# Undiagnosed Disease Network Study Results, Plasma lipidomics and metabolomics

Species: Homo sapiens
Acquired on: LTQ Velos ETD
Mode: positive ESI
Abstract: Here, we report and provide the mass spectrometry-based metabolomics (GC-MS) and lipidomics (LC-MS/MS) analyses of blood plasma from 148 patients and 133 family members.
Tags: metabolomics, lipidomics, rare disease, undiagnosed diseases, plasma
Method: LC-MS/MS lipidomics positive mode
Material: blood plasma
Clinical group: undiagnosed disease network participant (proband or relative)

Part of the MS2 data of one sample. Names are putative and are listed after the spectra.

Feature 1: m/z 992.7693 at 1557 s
HIGH, over 30%:
647.5034 [C43H67O4+]
MID, 10 to 30%:
671.4805, 975.6795
LOW, up to 10%:
293.2168, 311.2103, 337.2622, 645.4781, 649.6014, 695.5411 [C48H71O3+]
Feature 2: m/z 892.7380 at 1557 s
HIGH, over 30%:
91.0541 [C7H7+], 93.0697 [C7H9+], 95.0854 [C7H11+], 121.1013 [C9H13+], 135.1170 [C10H15+], 311.2583 [C19H35O3+], 337.2742 [C21H37O3+], 573.4878 [C37H65O4+], 595.4725 [C39H63O4+], 597.4885 [C39H65O4+]
Feature 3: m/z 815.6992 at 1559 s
HIGH, over 30%:
184.0735 [C5H15NO4P+], 519.4411
MID, 10 to 30%:
95.0853 [C7H11+], 185.0771, 520.4441, 599.5035
LOW, up to 10%:
109.1012 [C8H13+], 263.2371 [C18H31O+], 545.4567, 600.5071

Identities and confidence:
1 (992.7693): Ion formula probably C65H102NO6+.
2 (892.7380): triacylglycerol; TG 54:8; C57H94O6; [M+NH4]+. Sum composition; the individual chains are not resolved.
3 (815.6992): [M+H]+ of SM 42:1;O2, C47H95N2O6P (rule-based lipid annotation). Sum composition; the individual chains are not resolved.
